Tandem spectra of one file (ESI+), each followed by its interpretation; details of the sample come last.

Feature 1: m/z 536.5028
{239.2379, 5} C16H31O+
{252.2691, 24} C17H34N+
{262.2547, 22} C18H32N+
{264.2698, 100} C18H34N+
{265.2746, 15}
{280.2643, 8} C18H34NO+
{281.2964, 6}
{282.2785, 56} C18H36NO+
{283.2818, 9}
{363.1664, 6}
{518.4917, 27} C34H64NO2+ (loss of H2O)
{519.4965, 10}
{534.5601, 5}
{536.5052, 57} C34H66NO3+ (precursor)
-> [M+H]+ of Cer 18:1;O2/16:1, C34H65NO3 (rule-based lipid annotation). RT 9.5 min.

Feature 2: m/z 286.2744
{85.0646, 2}
{86.0590, 2}
{95.0845, 3}
{121.1012, 3}
{165.1307, 2}
{174.9619, 3}
{197.1947, 5}
{238.2545, 11} C16H32N+ (loss of CH4O2)
{249.1856, 3}
{250.2545, 9} C17H32N+ (loss of 2 H2O)
{259.0294, 3}
{268.2643, 100} C17H34NO+ (loss of H2O)
{269.2653, 11}
{286.2703, 7}
-> C17H36NO2+; most likely C17H35NO2 as [M+H]+. No structure assigned. RT 5.1 min.

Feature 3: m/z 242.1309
{97.0643, 2}
{115.0555, 7}
{116.0602, 5}
{117.0603, 2}
{151.0303, 7}
{153.0311, 2}
{168.0578, 100} C9H11ClN+ (loss of C4H10O)
{169.0627, 7}
{170.0559, 13}
{183.1421, 5}
{186.0689, 28} C9H13ClNO+ from *NC(C)C(O)c1cccc(Cl)c1
{187.0727, 4}
{188.0648, 4}
{242.1321, 66} C13H21ClNO+ (precursor)
-> Best structure, with high confidence: threo-Dihydrobupropion, CC(NC(C)(C)C)C(O)c1cccc(Cl)c1 (C13H20ClNO, [M+H]+). Likely class: Benzene and substituted derivatives. RT 3.0 min.
Structure candidates for C13H20ClNO [M+H]+, most likely first: threo-Dihydrobupropion, CC(NC(C)(C)C)C(O)c1cccc(Cl)c1 (0.94); none of these (0.06)

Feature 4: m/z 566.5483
{252.2684, 18} C17H34N+
{264.2273, 12}
{264.2694, 100} C18H34N+
{265.2678, 16}
{282.2808, 39} C18H36NO+
{292.2984, 50}
{293.3013, 10}
{310.3074, 23}
{311.3176, 20}
{548.5356, 88}
{549.5429, 38}
{563.3337, 14}
{563.3638, 11}
{564.3694, 10}
-> Lipid: Cer 36:1;O2 (C36H71NO3, [M+H]+). RT 10.6 min.

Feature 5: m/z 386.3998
{95.0852, 4} C7H11+
{97.1015, 3} C7H13+
{109.1007, 4} C8H13+
{321.3171, 3}
{338.3423, 16} C22H44NO+ (loss of C2H8O)
{338.3792, 5} C23H48N+ (loss of CH4O2)
{339.3400, 4}
{350.3719, 4}
{351.3788, 3}
{368.3885, 37} C24H50NO+ (loss of H2O)
{369.3873, 9}
{370.3954, 4}
{384.3161, 6}
{386.4009, 100} C24H52NO2+ (precursor)
-> The ion is C24H52NO2+. RT 7.6 min.

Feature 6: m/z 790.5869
{85.1022, 3} C6H13+
{89.0599, 17} C4H9O2+
{111.1160, 2}
{113.1303, 3}
{133.0857, 21} C6H13O3+
{134.0916, 3}
{177.1148, 8} C11H15NO+•
{183.2081, 3}
{501.2534, 4}
{591.3625, 2} C26H55O14+ (loss of C13H29N)
{773.5610, 9} C39H81O14+ (loss of NH3)
{774.5627, 4}
{787.4816, 3}
{790.5883, 100} C39H84NO14+ (precursor)
-> The ion is C39H84NO14+. Likely class: Organooxygen compounds. RT 6.6 min.

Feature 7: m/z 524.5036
{236.2424, 8}
{238.2553, 12}
{250.2528, 100} C17H32N+
{251.2575, 25}
{264.2689, 71} C18H34N+
{265.2715, 19}
{268.2629, 19} C17H34NO+
{269.2694, 7}
{278.2795, 10}
{282.2790, 11} C18H36NO+
{488.4848, 12} C33H62NO+ (loss of 2 H2O)
{506.4225, 6}
{506.4941, 98} C33H64NO2+ (loss of H2O)
{507.4976, 35}
-> ceramide; Cer 33:1;O2; C33H65NO3; [M+H]+. RT 9.6 min.

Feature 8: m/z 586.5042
{95.0822, 12}
{207.2092, 12}
{262.2467, 8}
{263.2358, 10}
{280.2696, 25}
{312.2548, 24} C18H34NO3+
{313.2570, 9}
{314.2762, 10}
{532.4596, 11} C30H62NO6+ (loss of C4H6)
{550.4828, 26} C34H64NO4+ (loss of 2 H2O)
{551.4911, 9}
{568.4972, 100} C34H66NO5+ (loss of H2O)
{569.4979, 48}
{583.4194, 22}
-> The ion is C34H68NO6+. RT 7.7 min.

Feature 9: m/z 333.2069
{85.0668, 2}
{105.0329, 7} C7H5O+
{149.0368, 4}
{149.0601, 100} C9H9O2+ (loss of C11H20O2)
{150.0611, 4}
{209.0641, 2}
{215.1117, 2}
{227.0597, 2}
{255.0983, 2}
{312.1376, 4}
{322.1808, 3}
{331.1589, 5}
{331.1855, 4}
{333.2114, 14}
-> The ion is C20H29O4+. RT 4.4 min.

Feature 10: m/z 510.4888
{135.1154, 12}
{142.9356, 9}
{236.2394, 64}
{237.2407, 22}
{250.2531, 27} C17H32N+
{252.2686, 16} C17H34N+
{254.2467, 9}
{264.2701, 100} C18H34N+
{265.2711, 20}
{282.2815, 21}
{474.4827, 15}
{492.4792, 95} C32H62NO2+ (loss of H2O)
{493.4811, 23}
{494.4836, 9}
-> Fragments are those of a ceramide. Mass fits Cer 32:1;O2, C32H63NO3, as [M+H]+. Only the total of carbons and double bonds is known. RT 9.3 min.

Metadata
Source: Homo sapiens
MS platform: maXis
Material: feces
Title: Danone fermentation study
